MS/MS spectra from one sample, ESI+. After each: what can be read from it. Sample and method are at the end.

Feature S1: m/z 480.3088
strong (>30%): 339.2905 480.3102 [precursor]
medium (5-30%): 155.0094 [C3H8O5P+] 308.2988 340.2933 419.2495 462.2969 [C23H45NO6P+ (loss of H2O)] 463.3322 467.3577
weak (<5%): 87.0479 89.0576 213.1801 309.2977 463.3033
ID: Lipid: LPE 18:1 (C23H46NO7P, [M+H]+). Retention time: 356 s.

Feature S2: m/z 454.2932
strong (>30%): 313.2733 [C19H37O3+ (loss of C2H8NO4P)] 454.2935 [precursor]
medium (5-30%): 216.0619 282.2803 314.2763 393.2424 436.2822 [C21H43NO6P+ (loss of H2O)]
weak (<5%): 315.2788 437.2846
ID: [M+H]+ of LPE 16:0, C21H44NO7P (rule-based lipid annotation). Retention time: 348 s.

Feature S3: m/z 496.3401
strong (>30%): 184.0731 [C5H15NO4P+] 496.3396 [precursor]
medium (5-30%): 104.1073 [C5H14NO+] 124.9993 [C2H6O4P+] 313.2769 478.3276 [C24H49NO6P+ (loss of H2O)]
weak (<5%): 86.0957 [C5H12N+] 89.0601 155.0122 173.0190 221.1421
ID: Level 3: LPC 16:0 | C24H50NO7P | [M+H]+. Retention time: 352 s.

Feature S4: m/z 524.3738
strong (>30%): 227.2007 [C14H27O2+]
medium (5-30%): 166.0860 [C9H12NO2+] 228.2038 506.3623 [C33H48NO3+ (loss of H2O)] 509.3683
weak (<5%): 120.0804 510.3695
ID: Precursor ion composition C33H50NO4+; no structure assigned. Retention time: 381 s.

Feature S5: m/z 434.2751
strong (>30%): 121.1013 [C9H13+] 177.1627 [C13H21+] 237.1839 [C15H25O2+ (loss of C6H15NO6)] 297.2057 [C17H29O4+ (loss of C4H11NO4)] 357.2278 [C19H33O6+ (loss of C2H7NO2)]
medium (5-30%): 75.0404 79.0559 81.0704 [C6H9+] 84.0802 95.0848 [C7H11+] 97.0639 [C6H9O+] 107.0858 [C8H11+] 108.0937 109.1001 [C8H13+] 135.1163 [C10H15+] 149.1350 159.1179 165.1308 173.1335 178.1750 217.1902 238.1814 238.2320 247.9945 269.2211 281.2533 298.2042 355.2517 357.1543 358.2325 377.2330 380.2896 384.1869 415.3196 432.3274 434.2759 [precursor]
ID: C21H40NO8+; most likely C21H36O8 as [M+NH4]+. No structure assigned. Retention time: 343 s.
Structure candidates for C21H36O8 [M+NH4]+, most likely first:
[7-acetyloxy-4,4-bis(3-acetyloxypropyl)heptyl] acetate, CC(=O)OCCCC(CCCOC(C)=O)(CCCOC(C)=O)CCCOC(C)=O: 0.07
[(2S,3S,4R)-2,3,4-triacetyloxytridecyl] acetate, CCCCCCCCCC(OC(C)=O)C(OC(C)=O)C(COC(C)=O)OC(C)=O: 0.05
not listed: 0.88

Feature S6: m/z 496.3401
strong (>30%): 184.0729 [C5H15NO4P+] 496.3401 [precursor]
medium (5-30%): 104.1069 [C5H14NO+] 124.9997 [C2H6O4P+]
weak (<5%): 86.0966 [C5H12N+] 89.0600 105.1102 155.0096 185.0753 313.2716 478.3259
ID: [M+H]+ of LPC 16:0, C24H50NO7P (rule-based lipid annotation). Branching and the place of the chain on the backbone are not determined. Retention time: 351 s.

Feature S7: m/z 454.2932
strong (>30%): 313.2738 [C19H37O3+ (loss of C2H8NO4P)] 454.2925 [precursor]
medium (5-30%): 282.2787 [C18H36NO+ (loss of C3H9O6P)] 314.2781 393.2401 [C19H38O6P+ (loss of C2H7NO)] 436.2841
weak (<5%): 216.0619 [C5H15NO6P+] 315.2802 437.2850
ID: LPE 16:0, C21H44NO7P, [M+H]+; lysophosphatidylethanolamine by its class-specific fragments. Retention time: 346 s.

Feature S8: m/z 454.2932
strong (>30%): 313.2736 [C19H37O3+ (loss of C2H8NO4P)] 454.2927 [precursor]
medium (5-30%): 216.0633 [C5H15NO6P+] 282.2790 [C18H36NO+ (loss of C3H9O6P)] 314.2774 393.2387 [C19H38O6P+ (loss of C2H7NO)] 436.2824 [C21H43NO6P+ (loss of H2O)] 437.2879
ID: LPE 16:0, C21H44NO7P, [M+H]+; lysophosphatidylethanolamine by its class-specific fragments. Retention time: 347 s.

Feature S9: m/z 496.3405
strong (>30%): 184.0733 [C5H15NO4P+] 496.3395 [precursor]
medium (5-30%): 104.1070 [C5H14NO+] 125.0003 [C2H6O4P+]
weak (<5%): 185.0762 258.1128 478.3263
ID: Level 3: LPC 16:0 | C24H50NO7P | [M+H]+. The spectrum gives chain length, not branching or attachment site. Retention time: 350 s.

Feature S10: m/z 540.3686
strong (>30%): 199.1690 [C12H23O2+] 504.3478 [C33H46NO3+ (loss of 2 H2O)]
medium (5-30%): 120.0802 [C8H10N+] 133.0864 166.0863 [C9H12NO2+] 200.1727 321.2567 [C24H33+] 339.2685 [C24H35O+] 505.3507 522.3585 [C33H48NO4+ (loss of H2O)] 523.3608 525.3639 540.3673 [precursor]
weak (<5%): 89.0596 340.2727 506.3523 526.3666
ID: Composition C33H50NO5+; not identified further. Retention time: 339 s.

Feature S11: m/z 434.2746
strong (>30%): 135.1189 177.1631 [C13H21+] 237.1845 [C15H25O2+ (loss of C6H15NO6)] 297.2084 [C20H27NO+•] 357.2256 [C19H33O6+ (loss of C2H7NO2)]
medium (5-30%): 81.0704 [C6H9+] 93.0728 95.0857 [C7H11+] 107.0851 [C8H11+] 109.1011 [C8H13+] 119.0830 121.1019 [C9H13+] 138.1134 172.1360 177.0703 [C14H9+] 178.1631 229.1601 273.2014 298.1602 298.2125 355.2531 355.2936 358.2270 401.2997 415.2542 434.2768 [precursor]
weak (<5%): 130.0876 159.1093 165.1719 195.1692 218.1937 235.2056 [C16H27O+ (loss of C5H13NO7)] 258.1870 294.7411 296.2222 [C17H30NO3+ (loss of C4H10O5)] 298.9724
ID: Composition C21H40NO8+; not identified further. Retention time: 344 s.

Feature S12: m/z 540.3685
strong (>30%): 199.1692 [C12H23O2+] 504.3474 [C33H46NO3+ (loss of 2 H2O)] 522.3571 [C33H48NO4+ (loss of H2O)]
medium (5-30%): 120.0809 [C8H10N+] 166.0860 [C9H12NO2+] 200.1733 321.2580 [C24H33+] 339.2674 [C24H35O+] 505.3515 506.3544 523.3624 525.3643 540.3698 [precursor]
weak (<5%): 89.0592 133.0864 177.1134 340.2720 526.3676
ID: Composition C33H50NO5+; not identified further. Retention time: 339 s.

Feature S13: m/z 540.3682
strong (>30%): 199.1692 [C12H23O2+] 504.3481 [C33H46NO3+ (loss of 2 H2O)]
medium (5-30%): 120.0807 [C8H10N+] 166.0856 [C9H12NO2+] 200.1722 339.2684 [C24H35O+] 505.3500 522.3584 [C33H48NO4+ (loss of H2O)] 525.3633
weak (<5%): 133.0860 321.2572 523.3618 526.3688 540.3699 [precursor]
ID: Composition C33H50NO5+; not identified further. Retention time: 338 s.

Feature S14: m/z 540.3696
strong (>30%): 166.0862 [C9H12NO2+] 199.1695 [C12H23O2+] 504.3467 [C33H46NO3+ (loss of 2 H2O)] 505.3514 522.3571 [C33H48NO4+ (loss of H2O)]
medium (5-30%): 120.0805 [C8H10N+] 182.0803 [C9H12NO3+] 200.1722 321.2578 [C24H33+] 339.2678 [C24H35O+] 506.3533 523.3643 [C33H49NO4+•] 525.3635 526.3702 540.3705 [precursor]
weak (<5%): 89.0603 133.0865 167.0887 340.2764 520.3467
ID: Composition C33H50NO5+; not identified further. Likely class: Steroids and steroid derivatives. Retention time: 340 s.

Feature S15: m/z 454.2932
strong (>30%): 313.2739 [C19H37O3+ (loss of C2H8NO4P)] 454.2924 [precursor]
medium (5-30%): 216.0633 [C5H15NO6P+] 282.2798 [C18H36NO+ (loss of C3H9O6P)] 314.2771 393.2408 [C19H38O6P+ (loss of C2H7NO)] 436.2826 [C21H43NO6P+ (loss of H2O)]
weak (<5%): 437.2874
ID: lysophosphatidylethanolamine; LPE 16:0; C21H44NO7P; [M+H]+. Retention time: 349 s.

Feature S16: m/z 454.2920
strong (>30%): 313.2722 [C19H37O3+ (loss of C2H8NO4P)]
medium (5-30%): 95.0870 199.1686 [C12H23O2+] 240.9836 313.1500 313.3615 314.2661 419.1745
weak (<5%): 81.0698 89.0581 117.0938 124.0729 137.0949 142.0249 155.0870 239.1807 282.2802 288.1504 331.1948 335.2152 340.0717 342.0920 351.0826 355.2796 369.0372 372.1723 388.2209 393.2427 401.1610 402.0876 437.3236 438.5353 442.2005 451.2253 451.3775
ID: [M+H]+ of LPE 16:0, C21H44NO7P (rule-based lipid annotation). The spectrum gives chain length, not branching or attachment site. Retention time: 343 s.

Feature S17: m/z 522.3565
strong (>30%): 184.0727 [C5H15NO4P+] 522.3557 [precursor]
medium (5-30%): 104.1070 [C5H14NO+] 203.1780 339.2886 [C21H39O3+ (loss of C5H14NO4P)] 403.2452
weak (<5%): 86.0969 [C5H12N+] 120.0877 121.0980 125.0041 135.1180 147.1157 201.1609 221.1901 223.1586 227.1936 235.1079 261.2230 262.2280 265.1981 277.2340 340.2957 361.2167 405.2197 443.2687 451.1769 463.2742 464.2489 465.2409 504.3478 519.3416
ID: LPC 18:1, C26H52NO7P, [M+H]+; lysophosphatidylcholine by its class-specific fragments. Double-bond position and branching are not determined. Retention time: 360 s.

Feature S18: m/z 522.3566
strong (>30%): 184.0733 [C5H15NO4P+] 522.3568 [precursor]
medium (5-30%): 104.1065 [C5H14NO+] 124.9994 [C2H6O4P+] 185.0775 227.2001 [C14H27O2+] 443.2623 504.3454 [C26H51NO6P+ (loss of H2O)]
weak (<5%): 105.1087 161.1336 243.2148 258.1133 339.2881 [C21H39O3+ (loss of C5H14NO4P)] 403.2488 463.2695 519.3312
ID: Level 3: LPC 18:1 | C26H52NO7P | [M+H]+. Retention time: 359 s.

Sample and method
Sample origin: Homo sapiens
Mass spectrometer: maXis
Preparation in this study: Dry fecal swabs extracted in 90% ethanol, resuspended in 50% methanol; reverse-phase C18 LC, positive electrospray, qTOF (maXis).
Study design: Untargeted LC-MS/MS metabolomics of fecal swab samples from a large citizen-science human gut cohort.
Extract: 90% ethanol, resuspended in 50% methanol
Clinical group: unhealthy (not otherwise specified)
Material: feces
Dataset: AmericanGut3K dataset
